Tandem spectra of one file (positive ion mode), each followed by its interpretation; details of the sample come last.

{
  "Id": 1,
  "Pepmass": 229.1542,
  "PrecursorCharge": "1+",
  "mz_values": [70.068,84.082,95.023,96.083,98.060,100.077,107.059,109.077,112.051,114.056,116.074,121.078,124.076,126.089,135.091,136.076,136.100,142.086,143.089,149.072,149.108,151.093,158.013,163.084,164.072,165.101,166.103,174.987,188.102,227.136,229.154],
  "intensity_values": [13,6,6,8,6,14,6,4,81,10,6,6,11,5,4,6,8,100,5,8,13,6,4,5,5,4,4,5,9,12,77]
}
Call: Assigned ions: 149.108 C9H13N2+, 142.086 C7H12NO2+, 124.076 C7H10NO+. The ion is C11H21N2O3+. (p = 0.91). Observed at 0.5 min.
Candidates, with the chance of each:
Tmap, CC(C(=O)N1CCCC1C(=O)[O-])[N+](C)(C)C as [M]+ 0.30
C[N+](C)(C)CCC(=O)N1CCCC1C(=O)O as [M]+ (in silico) 0.05
not listed 0.65

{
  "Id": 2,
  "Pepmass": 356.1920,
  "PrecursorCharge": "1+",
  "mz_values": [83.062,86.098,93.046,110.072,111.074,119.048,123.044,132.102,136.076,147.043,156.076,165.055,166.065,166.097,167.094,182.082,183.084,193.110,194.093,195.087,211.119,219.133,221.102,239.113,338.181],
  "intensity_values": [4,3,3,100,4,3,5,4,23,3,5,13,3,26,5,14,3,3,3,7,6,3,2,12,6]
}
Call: Assigned ions: 182.082 C9H12NO3+, 166.097 C8H12N3O+, 136.076 C8H10NO+, 110.072 C5H8N3+. C15H26N5O5+; most likely C15H25N5O5 as [M+H]+. No structure assigned. (p = 0.92). Observed at 0.5 min.
Candidates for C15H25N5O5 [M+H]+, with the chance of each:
CC(C)C(NC(=O)C(NC(=O)C(N)Cc1cnc[nH]1)C(C)O)C(=O)O 0.29
not listed 0.71

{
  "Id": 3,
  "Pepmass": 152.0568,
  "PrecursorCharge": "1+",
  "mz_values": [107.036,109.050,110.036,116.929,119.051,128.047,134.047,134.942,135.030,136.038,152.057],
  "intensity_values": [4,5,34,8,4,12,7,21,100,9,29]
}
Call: Assigned ions: 135.030 C5H3N4O+, 134.047 C5H4N5+, 110.036 C4H4N3O+. [M+H]+, C5H5N5O, Nc1nc(=O)c2[nH]cnc2[nH]1, guanine [level 2]. Belongs to Organoheterocyclic compounds > Imidazopyrimidines. Observed at 1.2 min.

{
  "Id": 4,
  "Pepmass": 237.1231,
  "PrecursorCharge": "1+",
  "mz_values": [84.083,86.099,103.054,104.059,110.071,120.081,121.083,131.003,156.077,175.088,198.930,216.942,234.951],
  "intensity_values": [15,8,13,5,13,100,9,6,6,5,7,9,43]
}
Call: Fragments: 175.088 C10H11N2O+, 120.081 C8H10N+, 103.054 C8H7+. C12H17N2O3+; most likely C12H16N2O3 as [M+H]+. No structure assigned. Likely class: Carboxylic acids and derivatives. (p = 0.97). Observed at 2.5 min.

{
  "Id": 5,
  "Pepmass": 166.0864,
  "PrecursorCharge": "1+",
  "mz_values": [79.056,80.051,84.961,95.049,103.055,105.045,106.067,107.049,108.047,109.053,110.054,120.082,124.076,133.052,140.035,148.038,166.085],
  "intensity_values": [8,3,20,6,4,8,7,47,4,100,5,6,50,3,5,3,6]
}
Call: Assigned ions: 124.076 C7H10NO+, 107.049 C7H7O+. C9H12NO2+; most likely C9H11NO2 as [M+H]+. No structure assigned. (p = 0.98). Observed at 2.5 min.
Candidates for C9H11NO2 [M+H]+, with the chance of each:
N-(4-hydroxy-2-methylphenyl)acetamide, CC(=O)Nc1ccc(O)cc1C 0.21
not listed 0.79

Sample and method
Species: Mus musculus
MS platform: maXis
Preparation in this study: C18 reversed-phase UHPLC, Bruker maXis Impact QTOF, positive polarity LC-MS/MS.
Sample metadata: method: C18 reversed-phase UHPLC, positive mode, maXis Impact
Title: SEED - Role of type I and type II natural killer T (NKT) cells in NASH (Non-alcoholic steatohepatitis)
